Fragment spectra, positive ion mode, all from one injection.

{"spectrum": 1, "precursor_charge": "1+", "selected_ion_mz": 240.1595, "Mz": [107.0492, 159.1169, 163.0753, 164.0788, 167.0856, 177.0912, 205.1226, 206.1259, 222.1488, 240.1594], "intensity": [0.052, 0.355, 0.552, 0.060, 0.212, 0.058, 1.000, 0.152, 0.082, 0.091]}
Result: The ion is C13H22NO3+. Likely class: Phenylpropanoic acids. Observed at 3.3 min.
Peaks: m/z 107.0492 C7H7O+ | m/z 159.1169 C12H15+ loss of CH7NO3 | m/z 163.0753 C10H11O2+ loss of C3H11NO | m/z 177.0912 C11H13O2+ loss of C2H9NO | m/z 205.1226 C13H17O2+ loss of H2O + NH3 | m/z 222.1488 C13H20NO2+ loss of H2O | m/z 240.1594 C13H22NO3+ precursor

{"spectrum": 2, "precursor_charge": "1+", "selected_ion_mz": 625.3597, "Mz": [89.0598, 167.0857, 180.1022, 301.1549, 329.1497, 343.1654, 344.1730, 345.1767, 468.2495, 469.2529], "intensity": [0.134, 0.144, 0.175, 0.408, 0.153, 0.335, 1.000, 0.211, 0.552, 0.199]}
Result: Ion C34H49N4O7+, likely [M+H]+ of C34H48N4O7; structure open. Observed at 3.4 min.
Peaks: m/z 167.0857 C13H11+ | m/z 180.1022 C10H14NO2+ | m/z 301.1549 C17H21N2O3+ | m/z 329.1497 C18H21N2O4+ | m/z 343.1654 C19H23N2O4+ | m/z 344.1730 C19H24N2O4+• | m/z 468.2495 C26H34N3O5+

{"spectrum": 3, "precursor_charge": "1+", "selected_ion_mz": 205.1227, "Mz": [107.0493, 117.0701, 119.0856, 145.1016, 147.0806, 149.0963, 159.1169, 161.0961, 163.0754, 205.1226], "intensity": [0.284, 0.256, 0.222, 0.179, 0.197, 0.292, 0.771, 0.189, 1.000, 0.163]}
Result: The ion is C13H17O2+. Observed at 3.4 min.
Peaks: m/z 107.0493 C7H7O+ loss of C6H10O | m/z 117.0701 C9H9+ loss of C4H8O2 | m/z 119.0856 C9H11+ loss of C4H6O2 | m/z 145.1016 C11H13+ loss of C2H4O2 | m/z 147.0806 C10H11O+ loss of C3H6O | m/z 149.0963 C10H13O+ loss of C3H4O | m/z 159.1169 C12H15+ loss of CH2O2 | m/z 161.0961 C11H13O+ loss of C2H4O | m/z 163.0754 C10H11O2+ loss of C3H6 | m/z 205.1226 C13H17O2+ precursor

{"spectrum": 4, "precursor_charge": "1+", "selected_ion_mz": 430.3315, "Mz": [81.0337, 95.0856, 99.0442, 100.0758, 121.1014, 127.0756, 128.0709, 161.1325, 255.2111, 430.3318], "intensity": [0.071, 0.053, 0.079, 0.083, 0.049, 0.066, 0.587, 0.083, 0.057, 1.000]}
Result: The ion is C27H44NO3+. Observed at 3.4 min.
Peaks: m/z 81.0337 C5H5O+ | m/z 95.0856 C7H11+ | m/z 99.0442 C5H7O2+ | m/z 100.0758 C5H10NO+ | m/z 121.1014 C9H13+ | m/z 127.0756 C7H11O2+ | m/z 128.0709 C6H10NO2+ | m/z 161.1325 C12H17+ | m/z 255.2111 C19H27+ | m/z 430.3318 C27H44NO3+ precursor

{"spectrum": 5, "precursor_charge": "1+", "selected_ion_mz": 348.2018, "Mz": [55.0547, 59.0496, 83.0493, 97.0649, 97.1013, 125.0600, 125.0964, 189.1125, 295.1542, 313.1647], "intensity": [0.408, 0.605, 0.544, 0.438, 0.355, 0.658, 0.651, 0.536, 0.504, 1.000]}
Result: The ion is C16H30NO7+. Observed at 3.5 min.
Peaks: m/z 55.0547 C4H7+ | m/z 59.0496 C3H7O+ | m/z 83.0493 C5H7O+ | m/z 97.0649 C6H9O+ | m/z 97.1013 C7H13+ | m/z 125.0600 C7H9O2+ | m/z 125.0964 C8H13O+ | m/z 189.1125 C9H17O4+ | m/z 295.1542 C16H23O5+ loss of 2 H2O + NH3 | m/z 313.1647 C16H25O6+ loss of H2O + NH3

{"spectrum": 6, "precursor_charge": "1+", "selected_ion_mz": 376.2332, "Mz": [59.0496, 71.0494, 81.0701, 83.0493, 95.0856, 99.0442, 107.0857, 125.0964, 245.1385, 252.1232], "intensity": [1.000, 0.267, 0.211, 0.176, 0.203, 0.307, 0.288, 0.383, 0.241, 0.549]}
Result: Ion C18H34NO7+, likely [M+NH4]+ of C18H30O7; structure open. Observed at 3.5 min.
Peaks: m/z 59.0496 C3H7O+ | m/z 71.0494 C4H7O+ | m/z 81.0701 C6H9+ | m/z 83.0493 C5H7O+ | m/z 95.0856 C7H11+ | m/z 99.0442 C5H7O2+ | m/z 107.0857 C8H11+ | m/z 125.0964 C8H13O+ | m/z 245.1385 C12H21O5+

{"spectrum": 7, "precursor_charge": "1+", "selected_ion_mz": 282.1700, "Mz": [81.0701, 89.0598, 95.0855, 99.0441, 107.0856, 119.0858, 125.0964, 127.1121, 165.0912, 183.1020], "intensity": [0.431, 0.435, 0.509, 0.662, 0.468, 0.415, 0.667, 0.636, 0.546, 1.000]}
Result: The ion is C15H24NO4+. Observed at 3.5 min.
Peaks: m/z 81.0701 C6H9+ | m/z 95.0855 C7H11+ | m/z 99.0441 C5H7O2+ | m/z 107.0856 C8H11+ | m/z 119.0858 C9H11+ | m/z 125.0964 C8H13O+ | m/z 127.1121 C8H15O+ | m/z 165.0912 C10H13O2+ | m/z 183.1020 C10H15O3+ loss of C5H9NO

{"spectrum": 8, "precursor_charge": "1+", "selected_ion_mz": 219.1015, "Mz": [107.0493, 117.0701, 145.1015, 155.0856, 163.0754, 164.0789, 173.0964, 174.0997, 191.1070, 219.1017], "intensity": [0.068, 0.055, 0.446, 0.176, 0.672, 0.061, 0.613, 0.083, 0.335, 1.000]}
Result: The ion is C13H15O3+. Observed at 3.5 min.
Peaks: m/z 107.0493 C7H7O+ | m/z 117.0701 C9H9+ | m/z 145.1015 C11H13+ loss of C2H2O3 | m/z 155.0856 C12H11+ loss of CH2O2 + H2O | m/z 163.0754 C10H11O2+ loss of C3H4O | m/z 173.0964 C12H13O+ loss of CH2O2 | m/z 191.1070 C12H15O2+ loss of CO | m/z 219.1017 C13H15O3+ precursor

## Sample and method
Species: Homo sapiens
MS platform: Q Exactive
Study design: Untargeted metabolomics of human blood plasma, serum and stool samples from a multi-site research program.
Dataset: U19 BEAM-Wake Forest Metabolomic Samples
